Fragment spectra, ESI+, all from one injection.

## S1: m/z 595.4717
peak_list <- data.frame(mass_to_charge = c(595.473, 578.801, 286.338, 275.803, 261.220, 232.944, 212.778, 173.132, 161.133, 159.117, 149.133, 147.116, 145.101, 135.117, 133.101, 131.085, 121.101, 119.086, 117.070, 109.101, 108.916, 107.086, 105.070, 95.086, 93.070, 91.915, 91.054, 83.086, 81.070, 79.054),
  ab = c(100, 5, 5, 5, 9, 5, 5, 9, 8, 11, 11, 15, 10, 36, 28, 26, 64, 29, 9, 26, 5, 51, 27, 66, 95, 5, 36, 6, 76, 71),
  ann = c("C39H63O4+ precursor", NA, NA, NA, NA, NA, NA, "C13H17+", "C12H17+", "C12H15+", "C11H17+", "C11H15+", "C11H13+", "C10H15+", "C10H13+", "C10H11+", "C9H13+", "C9H11+", "C9H9+", "C8H13+", NA, "C8H11+", "C8H9+", "C7H11+", "C7H9+", NA, "C7H7+", "C6H11+", "C6H9+", "C6H7+"))
ID: Composition C39H63O4+; not identified further. Likely class: Glycerolipids. Eluted at 5.4 min.

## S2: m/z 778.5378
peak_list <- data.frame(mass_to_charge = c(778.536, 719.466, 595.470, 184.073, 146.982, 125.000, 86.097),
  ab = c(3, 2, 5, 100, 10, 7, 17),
  ann = c("C44H77NO8P+ precursor", NA, NA, "C5H15NO4P+", NA, "C2H6O4P+", "C5H12N+"))
ID: Ion C44H77NO8P+, likely [M+H]+ of C44H76NO8P; structure open. Eluted at 5.4 min.

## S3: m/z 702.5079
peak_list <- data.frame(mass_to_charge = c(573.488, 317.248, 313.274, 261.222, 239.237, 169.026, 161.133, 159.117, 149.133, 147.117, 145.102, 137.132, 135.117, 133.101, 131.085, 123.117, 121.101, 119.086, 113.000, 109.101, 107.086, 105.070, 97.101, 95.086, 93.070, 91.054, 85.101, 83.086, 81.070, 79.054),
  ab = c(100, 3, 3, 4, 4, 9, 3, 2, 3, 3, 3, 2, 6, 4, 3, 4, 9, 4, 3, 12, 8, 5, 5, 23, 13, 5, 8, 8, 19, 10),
  ann = c("C37H65O4+", NA, NA, "C18H29O+", NA, "C4H10O5P+", NA, NA, NA, NA, NA, NA, "C10H15+", NA, NA, "C9H15+", "C9H13+", "C9H11+", NA, "C8H13+", "C8H11+", "C8H9+", "C7H13+", "C7H11+", "C7H9+", "C7H7+", "C6H13+", "C6H11+", "C6H9+", "C6H7+"))
ID: Composition C38H73NO8P+; not identified further. Likely class: Glycerophospholipids. Eluted at 5.4 min.

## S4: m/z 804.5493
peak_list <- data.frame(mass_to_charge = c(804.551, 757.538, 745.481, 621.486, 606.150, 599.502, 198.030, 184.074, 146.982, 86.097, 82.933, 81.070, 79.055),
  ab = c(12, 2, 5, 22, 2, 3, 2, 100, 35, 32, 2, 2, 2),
  ann = c("C46H79NO8P+ precursor", NA, "C43H70O8P+ (loss of C3H9N)", NA, NA, NA, NA, "C5H15NO4P+", NA, "C5H12N+", NA, NA, NA))
ID: Lipid PC 38:7 (C46H78NO8P, [M+H]+); chains and positions are not fixed. Eluted at 5.4 min.

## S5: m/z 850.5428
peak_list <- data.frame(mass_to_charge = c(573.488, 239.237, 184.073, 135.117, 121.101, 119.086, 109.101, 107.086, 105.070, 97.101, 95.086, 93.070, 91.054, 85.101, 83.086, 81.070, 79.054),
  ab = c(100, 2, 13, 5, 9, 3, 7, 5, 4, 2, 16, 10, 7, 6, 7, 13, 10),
  ann = c("C37H65O4+", NA, NA, "C10H15+", "C9H13+", NA, "C8H13+", "C8H11+", "C8H9+", NA, "C7H11+", "C7H9+", "C7H7+", "C6H13+", "C6H11+", "C6H9+", "C6H7+"))
ID: phosphatidylinositol; PI 34:3; C43H77O13P; [M+NH4]+. Eluted at 5.4 min.

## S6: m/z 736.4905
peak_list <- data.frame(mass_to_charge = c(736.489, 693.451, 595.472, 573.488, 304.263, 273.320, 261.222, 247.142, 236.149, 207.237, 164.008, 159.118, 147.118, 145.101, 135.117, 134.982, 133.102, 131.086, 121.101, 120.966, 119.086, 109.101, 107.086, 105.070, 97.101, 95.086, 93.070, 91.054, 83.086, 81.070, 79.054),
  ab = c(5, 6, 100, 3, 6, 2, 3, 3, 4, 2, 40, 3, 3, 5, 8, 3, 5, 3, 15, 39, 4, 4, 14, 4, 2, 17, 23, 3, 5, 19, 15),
  ann = c("C41H71NO8P+ precursor", "C39H66O8P+ (loss of C2H5N)", "C39H63O4+", NA, "C20H34NO+", NA, NA, NA, "C10H22NO5+", NA, NA, NA, NA, "C11H13+", "C10H15+", NA, "C10H13+", NA, "C9H13+", NA, NA, NA, "C8H11+", "C8H9+", NA, "C7H11+", "C7H9+", NA, "C6H11+", "C6H9+", "C6H7+"))
ID: Composition C41H71NO8P+; not identified further. Eluted at 5.4 min.

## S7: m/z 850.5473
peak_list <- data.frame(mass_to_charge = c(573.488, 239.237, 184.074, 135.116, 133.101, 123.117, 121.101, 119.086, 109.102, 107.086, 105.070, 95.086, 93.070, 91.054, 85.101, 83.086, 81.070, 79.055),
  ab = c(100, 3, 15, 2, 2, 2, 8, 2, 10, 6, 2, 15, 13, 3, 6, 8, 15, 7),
  ann = c("C37H65O4+", NA, NA, NA, NA, NA, "C9H13+", NA, "C8H13+", "C8H11+", NA, "C7H11+", "C7H9+", NA, "C6H13+", "C6H11+", "C6H9+", "C6H7+"))
ID: Level 3: PI 34:3 | C43H77O13P | [M+NH4]+. Only the total of carbons and double bonds is known. Eluted at 5.5 min.

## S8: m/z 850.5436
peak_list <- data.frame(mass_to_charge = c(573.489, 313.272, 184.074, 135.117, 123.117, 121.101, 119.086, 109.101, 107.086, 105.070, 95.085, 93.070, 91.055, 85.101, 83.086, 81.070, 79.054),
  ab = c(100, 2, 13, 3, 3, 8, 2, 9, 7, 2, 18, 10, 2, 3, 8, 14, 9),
  ann = c("C37H65O4+", NA, NA, NA, NA, "C9H13+", NA, "C8H13+", "C8H11+", NA, "C7H11+", "C7H9+", NA, NA, "C6H11+", "C6H9+", "C6H7+"))
ID: Level 3: PI 34:3 | C43H77O13P | [M+NH4]+. Eluted at 5.5 min.

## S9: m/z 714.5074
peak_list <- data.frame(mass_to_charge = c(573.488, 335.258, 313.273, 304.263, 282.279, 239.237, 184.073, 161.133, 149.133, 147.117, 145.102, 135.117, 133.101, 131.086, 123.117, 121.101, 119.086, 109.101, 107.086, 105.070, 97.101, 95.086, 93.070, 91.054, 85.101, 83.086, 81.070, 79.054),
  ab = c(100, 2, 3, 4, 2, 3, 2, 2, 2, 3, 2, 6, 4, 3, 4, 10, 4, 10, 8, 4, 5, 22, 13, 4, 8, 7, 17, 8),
  ann = c("C37H65O4+", NA, NA, "C20H34NO+", NA, NA, NA, NA, NA, NA, NA, "C10H15+", NA, NA, NA, "C9H13+", "C9H11+", "C8H13+", "C8H11+", NA, "C7H13+", "C7H11+", "C7H9+", "C7H7+", "C6H13+", "C6H11+", "C6H9+", "C6H7+"))
ID: PE 34:3, C39H72NO8P, [M+H]+; phosphatidylethanolamine by its class-specific fragments. Eluted at 5.5 min.

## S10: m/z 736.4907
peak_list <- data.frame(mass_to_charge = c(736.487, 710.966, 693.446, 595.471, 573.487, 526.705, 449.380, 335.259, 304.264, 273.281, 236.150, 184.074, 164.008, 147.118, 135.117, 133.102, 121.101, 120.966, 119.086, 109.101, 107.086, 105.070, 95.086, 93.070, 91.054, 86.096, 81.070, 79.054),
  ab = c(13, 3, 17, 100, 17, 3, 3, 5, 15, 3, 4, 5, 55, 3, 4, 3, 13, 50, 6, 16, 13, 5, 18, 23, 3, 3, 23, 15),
  ann = c("C39H72NNaO8P+ precursor", NA, "C37H67NaO8P+ (loss of C2H5N)", NA, NA, NA, NA, "C21H35O3+", "C20H34NO+", NA, "C10H22NO5+", NA, "C2H8NNaO4P+", NA, "C10H15+", NA, "C9H13+", NA, "C9H11+", "C8H13+", "C8H11+", "C8H9+", "C7H11+", "C7H9+", NA, NA, "C6H9+", "C6H7+"))
ID: Ion C39H72NNaO8P+, likely [M+Na]+ of C39H72NO8P; structure open. Likely class: Glycerophospholipids. Eluted at 5.5 min.

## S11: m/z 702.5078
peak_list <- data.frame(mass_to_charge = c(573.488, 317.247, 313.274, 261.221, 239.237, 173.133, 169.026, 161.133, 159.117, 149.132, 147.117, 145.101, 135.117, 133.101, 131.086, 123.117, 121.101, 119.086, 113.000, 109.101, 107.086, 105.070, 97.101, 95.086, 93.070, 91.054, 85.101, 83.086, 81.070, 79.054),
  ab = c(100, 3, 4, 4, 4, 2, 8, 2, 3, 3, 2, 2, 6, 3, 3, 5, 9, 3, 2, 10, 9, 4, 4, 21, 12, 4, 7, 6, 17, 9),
  ann = c("C37H65O4+", NA, NA, NA, NA, NA, "C4H10O5P+", NA, NA, NA, NA, NA, "C10H15+", NA, NA, "C9H15+", "C9H13+", NA, NA, "C8H13+", "C8H11+", NA, NA, "C7H11+", "C7H9+", "C7H7+", "C6H13+", "C6H11+", "C6H9+", "C6H7+"))
ID: Composition C38H73NO8P+; not identified further. Likely class: Glycerophospholipids. Eluted at 5.5 min.

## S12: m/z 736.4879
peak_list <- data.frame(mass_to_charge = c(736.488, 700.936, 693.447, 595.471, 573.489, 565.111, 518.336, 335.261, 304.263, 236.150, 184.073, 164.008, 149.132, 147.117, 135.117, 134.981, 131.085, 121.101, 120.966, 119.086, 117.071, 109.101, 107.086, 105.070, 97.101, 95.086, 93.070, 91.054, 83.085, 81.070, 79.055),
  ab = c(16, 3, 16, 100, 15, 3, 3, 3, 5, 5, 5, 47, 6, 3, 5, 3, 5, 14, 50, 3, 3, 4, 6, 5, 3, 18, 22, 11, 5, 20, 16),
  ann = c("C39H72NNaO8P+ precursor", NA, "C37H67NaO8P+ (loss of C2H5N)", NA, "C37H65O4+", NA, NA, NA, "C20H34NO+", "C10H22NO5+", NA, "C2H8NNaO4P+", "C11H17+", NA, "C10H15+", NA, NA, "C9H13+", NA, NA, NA, "C8H13+", "C8H11+", "C8H9+", NA, "C7H11+", "C7H9+", "C7H7+", "C6H11+", "C6H9+", "C6H7+"))
ID: Composition C39H72NNaO8P+; not identified further. Eluted at 5.5 min.

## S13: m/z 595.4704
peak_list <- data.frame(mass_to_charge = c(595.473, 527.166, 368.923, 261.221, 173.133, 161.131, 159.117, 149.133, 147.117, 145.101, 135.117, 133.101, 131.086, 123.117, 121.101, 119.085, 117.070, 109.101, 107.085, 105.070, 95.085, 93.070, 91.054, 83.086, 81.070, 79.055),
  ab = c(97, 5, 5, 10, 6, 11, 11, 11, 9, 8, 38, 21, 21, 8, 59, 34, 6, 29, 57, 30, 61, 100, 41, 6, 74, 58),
  ann = c("C39H63O4+ precursor", NA, NA, "C18H29O+", "C13H17+", NA, "C12H15+", "C11H17+", "C11H15+", "C11H13+", "C10H15+", "C10H13+", "C10H11+", "C9H15+", "C9H13+", "C9H11+", "C9H9+", "C8H13+", "C8H11+", "C8H9+", "C7H11+", "C7H9+", "C7H7+", "C6H11+", "C6H9+", "C6H7+"))
ID: Composition C39H63O4+; not identified further. Likely class: Glycerolipids. Eluted at 5.5 min.

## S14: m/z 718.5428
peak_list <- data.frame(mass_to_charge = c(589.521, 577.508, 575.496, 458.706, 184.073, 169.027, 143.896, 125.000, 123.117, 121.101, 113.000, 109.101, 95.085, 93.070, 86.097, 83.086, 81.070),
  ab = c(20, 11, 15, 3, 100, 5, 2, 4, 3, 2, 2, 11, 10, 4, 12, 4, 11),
  ann = c("C38H69O4+", "C36H67NO4+•", NA, NA, "C5H15NO4P+", "C4H10O5P+", NA, "C2H6O4P+", NA, NA, NA, "C8H13+", "C7H11+", NA, "C5H12N+", "C6H11+", "C6H9+"))
ID: PC 31:1, C39H76NO8P, [M+H]+; phosphatidylcholine by its class-specific fragments. Eluted at 5.5 min.

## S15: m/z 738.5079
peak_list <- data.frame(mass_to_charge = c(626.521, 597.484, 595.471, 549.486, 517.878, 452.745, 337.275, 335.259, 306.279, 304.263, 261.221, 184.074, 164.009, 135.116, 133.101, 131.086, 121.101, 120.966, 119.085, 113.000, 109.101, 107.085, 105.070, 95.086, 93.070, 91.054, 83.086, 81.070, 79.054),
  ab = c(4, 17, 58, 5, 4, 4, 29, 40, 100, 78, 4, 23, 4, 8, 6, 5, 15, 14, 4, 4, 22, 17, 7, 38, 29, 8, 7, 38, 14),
  ann = c(NA, NA, NA, "C35H65O4+", NA, NA, "C21H37O3+", "C21H35O3+", "C20H36NO+", "C20H34NO+", "C18H29O+", "C5H15NO4P+", NA, "C10H15+", "C10H13+", "C10H11+", "C9H13+", NA, "C9H11+", NA, "C8H13+", "C8H11+", "C8H9+", "C7H11+", "C7H9+", "C7H7+", "C6H11+", "C6H9+", "C6H7+"))
ID: Composition C41H73NO8P+; not identified further. Eluted at 5.6 min.

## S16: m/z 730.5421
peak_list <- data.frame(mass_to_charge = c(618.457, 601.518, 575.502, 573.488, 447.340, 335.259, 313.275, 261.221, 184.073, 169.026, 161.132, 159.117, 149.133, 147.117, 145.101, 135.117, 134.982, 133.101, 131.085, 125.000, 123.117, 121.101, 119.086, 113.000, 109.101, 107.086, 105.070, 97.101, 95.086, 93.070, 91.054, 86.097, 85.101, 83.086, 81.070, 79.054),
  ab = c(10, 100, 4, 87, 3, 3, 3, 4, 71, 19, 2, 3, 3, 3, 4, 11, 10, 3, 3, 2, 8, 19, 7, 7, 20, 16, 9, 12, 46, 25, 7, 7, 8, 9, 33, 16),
  ann = c(NA, "C39H69O4+", NA, "C37H65O4+", NA, NA, NA, "C18H29O+", "C5H15NO4P+", "C4H10O5P+", NA, NA, NA, NA, "C11H13+", "C10H15+", NA, NA, NA, NA, "C9H15+", "C9H13+", "C9H11+", "CH6O4P+", "C8H13+", "C8H11+", "C8H9+", "C7H13+", "C7H11+", "C7H9+", "C7H7+", "C5H12N+", "C6H13+", "C6H11+", "C6H9+", "C6H7+"))
ID: Lipid: PC 32:2 (C40H76NO8P, [M+H]+). Eluted at 5.6 min.

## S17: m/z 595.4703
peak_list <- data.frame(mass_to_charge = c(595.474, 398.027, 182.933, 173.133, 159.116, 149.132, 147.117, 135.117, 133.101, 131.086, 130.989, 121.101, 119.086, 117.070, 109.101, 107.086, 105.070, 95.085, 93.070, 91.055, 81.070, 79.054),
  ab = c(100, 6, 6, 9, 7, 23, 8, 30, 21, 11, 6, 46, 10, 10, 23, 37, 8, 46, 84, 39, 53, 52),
  ann = c("C39H63O4+ precursor", NA, NA, "C13H17+", "C12H15+", "C11H17+", "C11H15+", "C10H15+", "C10H13+", "C10H11+", NA, "C9H13+", "C9H11+", "C9H9+", "C8H13+", "C8H11+", "C8H9+", "C7H11+", "C7H9+", "C7H7+", "C6H9+", "C6H7+"))
ID: Composition C39H63O4+; not identified further. Likely class: Glycerolipids. Eluted at 5.6 min.

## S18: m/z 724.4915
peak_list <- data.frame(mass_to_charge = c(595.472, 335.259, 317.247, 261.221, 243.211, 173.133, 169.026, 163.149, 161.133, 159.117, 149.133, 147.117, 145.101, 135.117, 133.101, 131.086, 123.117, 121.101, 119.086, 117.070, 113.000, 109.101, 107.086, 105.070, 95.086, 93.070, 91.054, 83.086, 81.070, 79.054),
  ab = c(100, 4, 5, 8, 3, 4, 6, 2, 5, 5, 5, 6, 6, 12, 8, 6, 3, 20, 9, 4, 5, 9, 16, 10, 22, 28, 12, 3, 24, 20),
  ann = c(NA, "C21H35O3+", NA, "C18H29O+", NA, "C13H17+", NA, NA, "C12H17+", "C12H15+", "C11H17+", "C11H15+", "C11H13+", "C10H15+", "C10H13+", "C10H11+", NA, "C9H13+", "C9H11+", NA, NA, "C8H13+", "C8H11+", "C8H9+", "C7H11+", "C7H9+", "C7H7+", NA, "C6H9+", "C6H7+"))
ID: Composition C38H72NNaO8P+; not identified further. This ion alone may not settle the call. Eluted at 5.7 min.

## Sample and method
Species: Cucumis melo
Acquired on: Q Exactive
Study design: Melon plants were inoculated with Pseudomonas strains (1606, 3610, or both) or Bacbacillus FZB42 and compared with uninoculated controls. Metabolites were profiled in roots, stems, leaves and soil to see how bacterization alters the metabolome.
Material: root
Treatment: Pseudomonas 1606 and 3610 together
Title: bacterized plants
